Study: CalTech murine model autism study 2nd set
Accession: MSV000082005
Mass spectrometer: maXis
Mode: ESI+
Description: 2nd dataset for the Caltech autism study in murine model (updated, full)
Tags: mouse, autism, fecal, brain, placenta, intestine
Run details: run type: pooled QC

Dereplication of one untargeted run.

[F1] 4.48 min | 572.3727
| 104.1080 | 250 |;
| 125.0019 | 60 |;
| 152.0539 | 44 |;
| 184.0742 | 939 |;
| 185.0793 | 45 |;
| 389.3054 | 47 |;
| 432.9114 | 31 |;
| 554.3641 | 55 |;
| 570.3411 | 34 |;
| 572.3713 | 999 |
[M+H]+ of LPC 22:4, C30H54NO7P (rule-based lipid annotation).
Peak formulas, by exact mass: 104.1080 C5H14NO+; 125.0019 C2H6O4P+; 184.0742 C5H15NO4P+; 389.3054 C25H41O3+ (loss of C5H14NO4P); 554.3641 C30H53NO6P+ (loss of H2O); 572.3713 precursor

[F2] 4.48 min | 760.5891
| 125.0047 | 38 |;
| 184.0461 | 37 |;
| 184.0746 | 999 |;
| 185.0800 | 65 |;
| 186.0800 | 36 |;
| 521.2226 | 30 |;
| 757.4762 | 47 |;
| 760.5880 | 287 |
Lipid: PC 34:1 (C42H82NO8P, [M+H]+).
Peak formulas, by exact mass: 184.0746 C5H15NO4P+; 760.5880 precursor

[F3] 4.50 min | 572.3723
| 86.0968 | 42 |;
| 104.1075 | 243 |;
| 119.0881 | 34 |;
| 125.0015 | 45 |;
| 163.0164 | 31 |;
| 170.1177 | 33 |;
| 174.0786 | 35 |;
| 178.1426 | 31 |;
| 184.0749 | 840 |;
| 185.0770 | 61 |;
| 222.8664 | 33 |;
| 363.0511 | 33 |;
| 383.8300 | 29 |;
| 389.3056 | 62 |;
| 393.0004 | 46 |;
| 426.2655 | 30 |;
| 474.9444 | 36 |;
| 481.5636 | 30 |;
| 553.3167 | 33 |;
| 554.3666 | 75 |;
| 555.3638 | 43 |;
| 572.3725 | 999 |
Lipid: LPC 22:4 (C30H54NO7P, [M+H]+).
Peak formulas, by exact mass: 86.0968 C5H12N+; 104.1075 C5H14NO+; 125.0015 C2H6O4P+; 174.0786 C7H12NO4+; 389.3056 C25H41O3+ (loss of C5H14NO4P); 554.3666 C30H53NO6P+ (loss of H2O); 572.3725 precursor

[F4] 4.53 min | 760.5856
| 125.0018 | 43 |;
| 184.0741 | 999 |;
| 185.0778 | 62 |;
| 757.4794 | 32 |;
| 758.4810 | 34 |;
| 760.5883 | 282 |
[M+H]+ of PC 34:1, C42H82NO8P (rule-based lipid annotation). Only the total of carbons and double bonds is known.
Peak formulas, by exact mass: 125.0018 C2H6O4P+; 184.0741 C5H15NO4P+; 760.5883 precursor

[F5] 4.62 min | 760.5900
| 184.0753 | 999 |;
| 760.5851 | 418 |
Fragments are those of a phosphatidylcholine. Mass fits PC 34:1, C42H82NO8P, as [M+H]+. Sum composition; the individual chains are not resolved.

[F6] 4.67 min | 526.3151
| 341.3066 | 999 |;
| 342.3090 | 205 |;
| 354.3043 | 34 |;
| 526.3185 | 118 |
Composition C24H49NO9P+; not identified further. Class: Glycerophospholipids. Confidence 1.00.
Peak formulas, by exact mass: 341.3066 C21H41O3+ (loss of C3H8NO6P); 526.3185 precursor

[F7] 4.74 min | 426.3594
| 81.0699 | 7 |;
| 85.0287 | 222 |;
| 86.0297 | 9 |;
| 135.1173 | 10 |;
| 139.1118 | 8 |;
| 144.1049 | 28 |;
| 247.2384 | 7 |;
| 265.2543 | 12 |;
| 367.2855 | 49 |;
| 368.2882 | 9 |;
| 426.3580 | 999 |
Composition C25H48NO4+; not identified further. Class: Fatty Acyls. Confidence 1.00.
Peak formulas, by exact mass: 85.0287 C4H5O2+; 135.1173 C10H15+; 265.2543 C18H33O+ (loss of C7H15NO3); 367.2855 C22H39O4+ (loss of C3H9N); 426.3580 precursor

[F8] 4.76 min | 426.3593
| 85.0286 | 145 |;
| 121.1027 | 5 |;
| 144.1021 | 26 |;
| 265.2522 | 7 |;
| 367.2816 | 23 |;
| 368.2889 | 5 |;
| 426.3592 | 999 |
Lipid: CAR 18:1 (C25H47NO4, [M+H]+).
Peak formulas, by exact mass: 85.0286 C4H5O2+; 144.1021 C7H14NO2+; 265.2522 C18H33O+ (loss of C7H15NO3); 426.3592 precursor

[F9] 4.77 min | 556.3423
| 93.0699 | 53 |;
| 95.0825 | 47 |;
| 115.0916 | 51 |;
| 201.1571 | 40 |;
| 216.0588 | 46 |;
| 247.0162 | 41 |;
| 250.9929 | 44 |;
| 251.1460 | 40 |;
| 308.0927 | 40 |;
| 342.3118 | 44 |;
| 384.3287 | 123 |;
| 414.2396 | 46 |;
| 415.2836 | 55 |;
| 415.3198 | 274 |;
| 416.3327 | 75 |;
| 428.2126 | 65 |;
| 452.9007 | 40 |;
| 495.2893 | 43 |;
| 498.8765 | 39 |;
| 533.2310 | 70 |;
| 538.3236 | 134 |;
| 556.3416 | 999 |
Lipid: LPE 24:5 (C29H50NO7P, [M+H]+).
Peak formulas, by exact mass: 93.0699 C7H9+; 247.0162 C12H8O4P+; 251.1460 C18H19O+; 308.0927 C11H19NO7P+; 384.3287 C26H42NO+ (loss of C3H9O6P); 414.2396 C21H37NO5P+ (loss of C8H14O2); 415.3198 C27H43O3+ (loss of C2H8NO4P); 416.3327 C23H47NO3P+ (loss of C6H4O4); 495.2893 C27H44O6P+ (loss of C2H7NO); 556.3416 precursor

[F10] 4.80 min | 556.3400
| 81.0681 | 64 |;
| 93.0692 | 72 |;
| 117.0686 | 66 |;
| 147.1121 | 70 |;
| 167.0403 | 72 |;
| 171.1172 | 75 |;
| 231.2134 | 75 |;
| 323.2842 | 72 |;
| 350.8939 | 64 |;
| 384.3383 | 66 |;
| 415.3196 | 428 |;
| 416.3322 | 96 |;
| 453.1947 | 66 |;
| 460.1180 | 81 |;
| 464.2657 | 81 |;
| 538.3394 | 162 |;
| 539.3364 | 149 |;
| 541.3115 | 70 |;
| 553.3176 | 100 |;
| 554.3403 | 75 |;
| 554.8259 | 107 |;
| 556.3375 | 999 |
LPE 24:5, C29H50NO7P, [M+H]+; lysophosphatidylethanolamine by its class-specific fragments. The chain is known only by its carbons and double bonds.
Peak formulas, by exact mass: 93.0692 C7H9+; 171.1172 C13H15+; 231.2134 C17H27+; 415.3196 C27H43O3+ (loss of C2H8NO4P); 416.3322 C23H47NO3P+ (loss of C6H4O4); 556.3375 precursor

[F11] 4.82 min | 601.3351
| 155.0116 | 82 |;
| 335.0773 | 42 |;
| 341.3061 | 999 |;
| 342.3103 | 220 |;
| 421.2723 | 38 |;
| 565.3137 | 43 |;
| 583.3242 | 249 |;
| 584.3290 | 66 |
Lipid LPI 18:0 (C27H53O12P, [M+H]+); chains and positions are not fixed. Confidence 0.94.
Peak formulas, by exact mass: 155.0116 C3H8O5P+; 335.0773 C9H20O11P+; 341.3061 C21H41O3+; 565.3137 C27H50O10P+ (loss of 2 H2O); 583.3242 C27H52O11P+ (loss of H2O)

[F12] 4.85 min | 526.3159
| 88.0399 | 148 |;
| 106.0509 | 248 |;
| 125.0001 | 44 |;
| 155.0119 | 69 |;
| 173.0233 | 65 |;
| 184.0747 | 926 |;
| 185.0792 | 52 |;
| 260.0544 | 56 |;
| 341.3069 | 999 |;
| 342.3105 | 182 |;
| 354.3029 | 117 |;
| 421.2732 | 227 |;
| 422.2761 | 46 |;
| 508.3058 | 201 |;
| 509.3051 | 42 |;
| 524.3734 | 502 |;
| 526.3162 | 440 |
Lipid LPS 18:0 (C24H48NO9P, [M+H]+); chains and positions are not fixed. Confidence 0.92.
Peak formulas, by exact mass: 88.0399 C3H6NO2+; 106.0509 C3H8NO3+; 125.0001 C2H6O4P+; 341.3069 C21H41O3+ (loss of C3H8NO6P); 354.3029 C21H40NO3+ (loss of C3H9O6P); 421.2732 C21H42O6P+ (loss of C3H7NO3); 508.3058 C24H47NO8P+ (loss of H2O); 526.3162 precursor

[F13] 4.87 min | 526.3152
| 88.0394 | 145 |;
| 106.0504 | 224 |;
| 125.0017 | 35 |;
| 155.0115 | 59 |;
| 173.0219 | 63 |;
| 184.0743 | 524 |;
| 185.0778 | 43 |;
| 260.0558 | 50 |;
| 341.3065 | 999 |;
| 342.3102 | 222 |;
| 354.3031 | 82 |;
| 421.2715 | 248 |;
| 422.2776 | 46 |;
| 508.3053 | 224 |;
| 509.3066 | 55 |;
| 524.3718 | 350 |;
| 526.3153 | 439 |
Lipid LPS 18:0 (C24H48NO9P, [M+H]+); chains and positions are not fixed. Confidence 0.95.
Peak formulas, by exact mass: 88.0394 C3H6NO2+; 106.0504 C3H8NO3+; 155.0115 C3H8O5P+; 173.0219 C3H10O6P+; 184.0743 C5H15NO4P+; 341.3065 C21H41O3+ (loss of C3H8NO6P); 354.3031 C21H40NO3+ (loss of C3H9O6P); 421.2715 C21H42O6P+ (loss of C3H7NO3); 508.3053 C24H47NO8P+ (loss of H2O); 526.3153 precursor

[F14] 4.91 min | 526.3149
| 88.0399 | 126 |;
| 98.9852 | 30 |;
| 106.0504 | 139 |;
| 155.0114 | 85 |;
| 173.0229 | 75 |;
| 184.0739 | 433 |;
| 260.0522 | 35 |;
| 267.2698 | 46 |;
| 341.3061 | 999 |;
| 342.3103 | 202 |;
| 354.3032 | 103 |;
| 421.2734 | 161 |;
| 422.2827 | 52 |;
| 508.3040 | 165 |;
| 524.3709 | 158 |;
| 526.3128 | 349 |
Lipid LPS 18:0 (C24H48NO9P, [M+H]+); chains and positions are not fixed. Confidence 0.95.
Peak formulas, by exact mass: 88.0399 C3H6NO2+; 106.0504 C3H8NO3+; 155.0114 C3H8O5P+; 184.0739 C5H15NO4P+; 267.2698 C18H35O+; 341.3061 C21H41O3+ (loss of C3H8NO6P); 354.3032 C21H40NO3+ (loss of C3H9O6P); 421.2734 C21H42O6P+ (loss of C3H7NO3); 508.3040 C24H47NO8P+ (loss of H2O); 526.3128 precursor

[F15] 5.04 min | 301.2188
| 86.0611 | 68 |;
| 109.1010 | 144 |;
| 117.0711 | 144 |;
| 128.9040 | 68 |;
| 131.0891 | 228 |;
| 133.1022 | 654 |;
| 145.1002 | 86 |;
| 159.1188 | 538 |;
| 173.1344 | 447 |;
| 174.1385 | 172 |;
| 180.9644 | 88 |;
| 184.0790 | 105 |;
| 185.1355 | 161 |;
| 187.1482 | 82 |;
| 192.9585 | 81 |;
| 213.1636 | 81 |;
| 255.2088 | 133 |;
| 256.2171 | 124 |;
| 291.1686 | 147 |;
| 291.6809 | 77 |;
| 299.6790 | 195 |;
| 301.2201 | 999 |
Composition C20H29O2+; not identified further. Confidence 0.95.
Peak formulas, by exact mass: 109.1010 C8H13+ (loss of C12H16O2); 117.0711 C9H9+ (loss of C11H20O2); 133.1022 C10H13+ (loss of C10H16O2); 145.1002 C11H13+ (loss of C9H16O2); 159.1188 C12H15+ (loss of C8H14O2); 173.1344 C13H17+ (loss of C7H12O2); 185.1355 C14H17+ (loss of C6H12O2); 187.1482 C14H19+ (loss of C6H10O2); 213.1636 C16H21+ (loss of C4H8O2); 301.2201 precursor

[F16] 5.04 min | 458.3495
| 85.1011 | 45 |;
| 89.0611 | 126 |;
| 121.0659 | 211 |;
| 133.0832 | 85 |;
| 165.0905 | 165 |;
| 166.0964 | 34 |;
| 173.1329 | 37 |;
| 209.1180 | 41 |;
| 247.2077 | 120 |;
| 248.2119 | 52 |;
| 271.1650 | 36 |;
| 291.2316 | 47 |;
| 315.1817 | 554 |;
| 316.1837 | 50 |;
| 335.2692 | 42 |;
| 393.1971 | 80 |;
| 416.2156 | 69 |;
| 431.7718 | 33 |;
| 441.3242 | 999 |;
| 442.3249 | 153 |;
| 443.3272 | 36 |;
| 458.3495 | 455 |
C25H48NO6+; most likely C25H44O6 as [M+NH4]+. No structure assigned. Class: Benzene and substituted derivatives. Confidence 0.94.
Peak formulas, by exact mass: 85.1011 C6H13+; 121.0659 C8H9O+; 165.0905 C10H13O2+; 209.1180 C12H17O3+; 247.2077 C17H27O+; 315.1817 C16H27O6+ (loss of C9H21N); 441.3242 C25H45O6+ (loss of NH3); 458.3495 precursor
Candidates for C25H44O6 [M+NH4]+, with the chance of each: 50% CCCCCCC(C)(C)c1ccc(OCCOCCOCCOCCOCCO)cc1; 6% CCCCCCCCCc1ccc(OCCOCCOCCOCCOCCO)cc1; 4% CCC(C)CCC(CC)c1ccc(OCCOCCOCCOCCOCCO)cc1; 4% CCCCCC(C)(CC)c1ccc(OCCOCCOCCOCCOCCO)cc1; 36% something else

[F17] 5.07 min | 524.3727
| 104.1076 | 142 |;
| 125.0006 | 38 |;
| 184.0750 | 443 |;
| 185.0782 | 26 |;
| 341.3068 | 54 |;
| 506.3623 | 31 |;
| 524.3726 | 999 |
[M+H]+ of LPC 18:0, C26H54NO7P (rule-based lipid annotation).
Peak formulas, by exact mass: 104.1076 C5H14NO+; 125.0006 C2H6O4P+; 341.3068 C21H41O3+ (loss of C5H14NO4P); 506.3623 C26H53NO6P+ (loss of H2O); 524.3726 precursor

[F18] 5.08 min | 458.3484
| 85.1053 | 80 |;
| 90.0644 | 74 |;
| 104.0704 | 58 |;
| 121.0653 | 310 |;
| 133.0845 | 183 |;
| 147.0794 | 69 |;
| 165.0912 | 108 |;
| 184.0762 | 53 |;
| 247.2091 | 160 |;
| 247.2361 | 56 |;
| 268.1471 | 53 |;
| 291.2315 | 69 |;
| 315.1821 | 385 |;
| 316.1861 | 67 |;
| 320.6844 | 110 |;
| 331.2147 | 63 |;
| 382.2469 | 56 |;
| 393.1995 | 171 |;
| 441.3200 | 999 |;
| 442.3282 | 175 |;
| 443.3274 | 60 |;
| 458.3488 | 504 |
C25H48NO6+; most likely C25H44O6 as [M+NH4]+. No structure assigned. Class: Benzene and substituted derivatives. Confidence 0.91.
Peak formulas, by exact mass: 121.0653 C8H9O+; 165.0912 C10H13O2+; 184.0762 C12H10NO+; 247.2091 C17H27O+; 315.1821 C16H27O6+ (loss of C9H21N); 331.2147 C17H31O6+ (loss of C8H17N); 441.3200 C25H45O6+ (loss of NH3); 458.3488 precursor
Candidates for C25H44O6 [M+NH4]+, with the chance of each: 50% CCCCCCC(C)(C)c1ccc(OCCOCCOCCOCCOCCO)cc1; 6% CCCCCCCCCc1ccc(OCCOCCOCCOCCOCCO)cc1; 4% CCC(C)CCC(CC)c1ccc(OCCOCCOCCOCCOCCO)cc1; 4% CCCCCC(C)(CC)c1ccc(OCCOCCOCCOCCOCCO)cc1; 36% something else

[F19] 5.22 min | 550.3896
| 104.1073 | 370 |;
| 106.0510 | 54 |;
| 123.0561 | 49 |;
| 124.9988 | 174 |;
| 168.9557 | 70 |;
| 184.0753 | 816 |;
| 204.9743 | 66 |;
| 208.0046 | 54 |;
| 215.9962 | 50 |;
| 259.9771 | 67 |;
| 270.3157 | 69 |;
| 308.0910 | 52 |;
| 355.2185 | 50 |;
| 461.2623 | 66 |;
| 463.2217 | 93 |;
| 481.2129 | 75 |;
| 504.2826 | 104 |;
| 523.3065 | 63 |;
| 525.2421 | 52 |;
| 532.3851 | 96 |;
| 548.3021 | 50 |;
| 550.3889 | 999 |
Fragments are those of a lysophosphatidylcholine. Mass fits LPC 20:1, C28H56NO7P, as [M+H]+.
Peak formulas, by exact mass: 104.1073 C5H14NO+; 106.0510 C3H8NO3+; 124.9988 C2H6O4P+; 168.9557 C2H2O7P+; 270.3157 C18H40N+; 532.3851 C28H55NO6P+ (loss of H2O); 550.3889 precursor

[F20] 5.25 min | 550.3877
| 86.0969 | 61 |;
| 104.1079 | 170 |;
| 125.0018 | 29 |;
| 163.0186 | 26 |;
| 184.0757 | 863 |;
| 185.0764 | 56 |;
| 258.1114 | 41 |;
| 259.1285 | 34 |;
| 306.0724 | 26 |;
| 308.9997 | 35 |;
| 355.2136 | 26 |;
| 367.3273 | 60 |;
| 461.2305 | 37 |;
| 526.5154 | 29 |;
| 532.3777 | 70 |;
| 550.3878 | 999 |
[M+H]+ of LPC 20:1, C28H56NO7P (rule-based lipid annotation).
Peak formulas, by exact mass: 86.0969 C5H12N+; 104.1079 C5H14NO+; 532.3777 C28H55NO6P+ (loss of H2O); 550.3878 precursor

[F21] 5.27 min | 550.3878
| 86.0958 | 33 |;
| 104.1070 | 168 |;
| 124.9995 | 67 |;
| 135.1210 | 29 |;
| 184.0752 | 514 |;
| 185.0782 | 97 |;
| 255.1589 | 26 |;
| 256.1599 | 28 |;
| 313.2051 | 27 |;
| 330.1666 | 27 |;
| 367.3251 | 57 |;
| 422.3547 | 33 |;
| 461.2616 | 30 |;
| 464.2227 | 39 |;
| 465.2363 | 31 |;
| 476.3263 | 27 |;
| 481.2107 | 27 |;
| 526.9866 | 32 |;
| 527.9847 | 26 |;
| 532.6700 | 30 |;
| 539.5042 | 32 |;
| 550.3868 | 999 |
Fragments are those of a lysophosphatidylcholine. Mass fits LPC 20:1, C28H56NO7P, as [M+H]+.
Peak formulas, by exact mass: 86.0958 C5H12N+; 104.1070 C5H14NO+; 124.9995 C2H6O4P+; 255.1589 C14H23O4+; 330.1666 C12H29NO7P+; 367.3251 C23H43O3+ (loss of C5H14NO4P); 550.3868 precursor

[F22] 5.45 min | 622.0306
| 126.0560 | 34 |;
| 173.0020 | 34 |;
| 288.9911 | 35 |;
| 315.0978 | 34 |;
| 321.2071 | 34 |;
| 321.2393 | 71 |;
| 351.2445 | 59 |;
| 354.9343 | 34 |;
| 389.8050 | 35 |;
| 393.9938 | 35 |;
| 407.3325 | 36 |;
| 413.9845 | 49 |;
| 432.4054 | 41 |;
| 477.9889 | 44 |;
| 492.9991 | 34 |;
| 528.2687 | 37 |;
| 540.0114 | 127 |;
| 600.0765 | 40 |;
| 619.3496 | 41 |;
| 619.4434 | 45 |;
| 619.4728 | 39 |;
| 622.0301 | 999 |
No confident match or formula.

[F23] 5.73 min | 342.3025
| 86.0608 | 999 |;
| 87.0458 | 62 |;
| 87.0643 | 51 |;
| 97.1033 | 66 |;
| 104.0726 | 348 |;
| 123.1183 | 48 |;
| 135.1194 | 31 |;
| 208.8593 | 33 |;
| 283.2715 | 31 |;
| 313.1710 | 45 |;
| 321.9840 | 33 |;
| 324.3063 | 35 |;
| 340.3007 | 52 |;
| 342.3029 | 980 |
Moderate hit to GABA-C16:0, CCCCCCCCCCCCCCCC(=O)NCCCC(=O)O; C20H39NO3 as [M+H]+. The formula is firmer than the structure. Chain, branch and double-bond positions are not determined.
Peak formulas, by exact mass: 86.0608 C4H8NO+; 87.0458 C4H7O2+; 97.1033 C7H13+; 104.0726 C4H10NO2+; 123.1183 C9H15+; 342.3029 precursor

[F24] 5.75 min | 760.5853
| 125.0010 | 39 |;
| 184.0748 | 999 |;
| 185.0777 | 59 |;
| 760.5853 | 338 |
Fragments are those of a phosphatidylcholine. Mass fits PC 34:1, C42H82NO8P, as [M+H]+.

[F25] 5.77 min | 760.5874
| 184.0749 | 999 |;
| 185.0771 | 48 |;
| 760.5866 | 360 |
Lipid: PC 34:1 (C42H82NO8P, [M+H]+).
